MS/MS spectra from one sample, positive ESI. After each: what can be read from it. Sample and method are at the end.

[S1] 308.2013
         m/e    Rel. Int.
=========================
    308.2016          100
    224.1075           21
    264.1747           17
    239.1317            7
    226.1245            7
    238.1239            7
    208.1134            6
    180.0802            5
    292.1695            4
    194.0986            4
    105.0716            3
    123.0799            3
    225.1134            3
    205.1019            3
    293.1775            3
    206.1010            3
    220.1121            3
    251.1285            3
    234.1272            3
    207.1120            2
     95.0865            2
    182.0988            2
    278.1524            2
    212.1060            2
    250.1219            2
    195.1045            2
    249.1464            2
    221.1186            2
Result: Composition C21H26NO+; not identified further. It comes off at 319 s.
Fragment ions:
- 308.2016 precursor
- 293.1775 C20H23NO+•
- 292.1695 C20H22NO+ (loss of CH4)
- 264.1747 C19H22N+ (loss of C2H4O)
- 239.1317 C16H17NO+•
- 238.1239 C16H16NO+ (loss of C5H10)
- 226.1245 C15H16NO+ (loss of C6H10)
- 224.1075 C15H14NO+ (loss of C6H12)
- 220.1121 C16H14N+ (loss of C5H12O)
- 208.1134 C15H14N+
- 205.1019 C16H13+
- 95.0865 C7H11+

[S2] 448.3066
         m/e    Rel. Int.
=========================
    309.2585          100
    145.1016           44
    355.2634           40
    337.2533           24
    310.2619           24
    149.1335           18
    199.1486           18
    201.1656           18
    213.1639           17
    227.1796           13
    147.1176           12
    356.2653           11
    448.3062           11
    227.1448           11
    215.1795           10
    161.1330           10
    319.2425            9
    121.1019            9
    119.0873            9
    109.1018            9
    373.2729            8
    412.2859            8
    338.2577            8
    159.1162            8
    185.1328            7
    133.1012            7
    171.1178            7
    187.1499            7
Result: Composition C26H42NO5+; not identified further. It comes off at 335 s.
Fragment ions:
- 448.3062 precursor
- 412.2859 C26H38NO3+ (loss of 2 H2O)
- 355.2634 C24H35O2+ (loss of C2H7NO3)
- 337.2533 C24H33O+
- 319.2425 C24H31+
- 309.2585 C23H33+
- 227.1796 C17H23+
- 227.1448 C16H19O+
- 215.1795 C16H23+
- 213.1639 C16H21+
- 201.1656 C15H21+
- 199.1486 C15H19+
- 187.1499 C14H19+
- 185.1328 C14H17+
- 171.1178 C13H15+
- 161.1330 C12H17+
- 149.1335 C11H17+
- 147.1176 C11H15+
- 145.1016 C11H13+
- 133.1012 C10H13+
- 109.1018 C8H13+

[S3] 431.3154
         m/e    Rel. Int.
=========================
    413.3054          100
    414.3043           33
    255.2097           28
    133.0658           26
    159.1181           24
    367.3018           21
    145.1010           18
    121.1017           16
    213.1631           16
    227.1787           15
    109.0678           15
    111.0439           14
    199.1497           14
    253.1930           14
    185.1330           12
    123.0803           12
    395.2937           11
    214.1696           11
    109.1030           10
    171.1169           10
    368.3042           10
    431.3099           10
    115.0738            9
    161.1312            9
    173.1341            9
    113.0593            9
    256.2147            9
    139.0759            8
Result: Composition C27H43O4+; not identified further. It comes off at 360 s.
Fragment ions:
- 413.3054 C27H41O3+ (loss of H2O)
- 367.3018 C26H39O+ (loss of CH2O2 + H2O)
- 199.1497 C15H19+
- 185.1330 C14H17+
- 173.1341 C13H17+
- 171.1169 C13H15+
- 159.1181 C12H15+
- 145.1010 C11H13+
- 139.0759 C8H11O2+
- 133.0658 C9H9O+
- 113.0593 C6H9O2+
- 111.0439 C6H7O2+

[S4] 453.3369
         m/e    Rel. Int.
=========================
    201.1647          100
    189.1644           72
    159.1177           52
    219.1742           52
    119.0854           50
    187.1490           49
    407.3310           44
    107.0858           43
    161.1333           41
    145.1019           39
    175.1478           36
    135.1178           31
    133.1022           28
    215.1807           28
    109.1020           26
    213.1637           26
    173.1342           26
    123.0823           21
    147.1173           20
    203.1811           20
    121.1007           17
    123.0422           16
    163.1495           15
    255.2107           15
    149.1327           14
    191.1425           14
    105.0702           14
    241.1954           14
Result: Composition C30H45O3+; not identified further. It comes off at 366 s.
Fragment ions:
- 407.3310 C29H43O+ (loss of CH2O2)
- 255.2107 C19H27+
- 241.1954 C18H25+
- 219.1742 C15H23O+
- 215.1807 C16H23+
- 213.1637 C16H21+
- 203.1811 C15H23+
- 201.1647 C15H21+
- 189.1644 C14H21+
- 187.1490 C14H19+
- 173.1342 C13H17+
- 163.1495 C12H19+
- 161.1333 C12H17+
- 159.1177 C12H15+
- 149.1327 C11H17+
- 147.1173 C11H15+
- 145.1019 C11H13+
- 135.1178 C10H15+
- 133.1022 C10H13+
- 119.0854 C9H11+
- 109.1020 C8H13+
- 107.0858 C8H11+
- 105.0702 C8H9+

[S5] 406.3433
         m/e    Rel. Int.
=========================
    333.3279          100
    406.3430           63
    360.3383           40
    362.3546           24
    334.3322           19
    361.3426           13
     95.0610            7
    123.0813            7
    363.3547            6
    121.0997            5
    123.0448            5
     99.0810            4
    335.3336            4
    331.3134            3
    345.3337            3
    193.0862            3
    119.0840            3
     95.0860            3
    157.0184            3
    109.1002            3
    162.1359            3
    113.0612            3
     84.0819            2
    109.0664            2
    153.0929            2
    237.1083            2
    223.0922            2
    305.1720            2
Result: Likely formula C24H43N3O2 ([M+H]+, ion C24H44N3O2+). Class: Carboxylic acids and derivatives. It comes off at 402 s.
Fragment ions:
- 406.3430 precursor
- 362.3546 C23H44N3+ (loss of CO2)
- 360.3383 C23H42N3+ (loss of CH2O2)
- 333.3279 C22H41N2+ (loss of C2H3NO2)
- 95.0610 C5H7N2+

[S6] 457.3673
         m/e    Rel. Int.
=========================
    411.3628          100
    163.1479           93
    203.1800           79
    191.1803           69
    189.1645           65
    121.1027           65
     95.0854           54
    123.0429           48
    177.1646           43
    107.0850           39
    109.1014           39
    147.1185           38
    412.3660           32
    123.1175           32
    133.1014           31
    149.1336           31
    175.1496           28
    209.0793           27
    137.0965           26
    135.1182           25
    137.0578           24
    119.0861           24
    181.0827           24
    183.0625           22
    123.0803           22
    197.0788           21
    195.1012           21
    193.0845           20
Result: Likely formula C30H48O3 ([M+H]+, ion C30H49O3+). Class: Prenol lipids. It comes off at 499 s.
Fragment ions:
- 411.3628 C29H47O+ (loss of CH2O2)
- 203.1800 C15H23+
- 191.1803 C14H23+
- 189.1645 C14H21+
- 177.1646 C13H21+
- 175.1496 C13H19+
- 163.1479 C12H19+
- 149.1336 C11H17+
- 137.0965 C9H13O+
- 135.1182 C10H15+
- 133.1014 C10H13+
- 123.1175 C9H15+
- 119.0861 C9H11+
- 109.1014 C8H13+
- 95.0854 C7H11+
Chance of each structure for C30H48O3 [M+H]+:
- Oleanolic acid, CC1(C)CCC2(C(=O)O)CCC3(C)C(=CCC4C5(C)CCC(O)C(C)(C)C5CCC43C)C2C1 (0.30)
- Ursolic acid, CC1CCC2(C(=O)O)CCC3(C)C(=CCC4C5(C)CCC(O)C(C)(C)C5CCC43C)C2C1C (0.15)
- CC(C)=C1CCC2(C(=O)O)CCC3(C)C(CCC4C5(C)CCC(O)C(C)(C)C5CCC43C)C12 (0.08)
- 28-oxoallobetulin, CC1(C)CCC23CCC4(C)C(CCC5C6(C)CCC(O)C(C)(C)C6CCC54C)C2C1OC3=O (0.04)
- Maprounic acid, CC1(C)CCC2(C(=O)O)CC=C3C(C)(CCC4C3(C)CCC3C(C)(C)C(O)CCC43C)C2C1 (0.03)
- none of these (0.40)

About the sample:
Source given for the study: Homo sapiens
Instrument: maXis
Preparation in this study: Ethanol extraction of food, fecal and plasma samples; C18 reversed-phase UHPLC, positive polarity, Bruker maXis Impact qTOF LC-MS/MS.
Sample: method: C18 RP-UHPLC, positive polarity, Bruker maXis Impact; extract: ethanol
Data set: CIAO C18-LC-MS/MS Positive Polarity
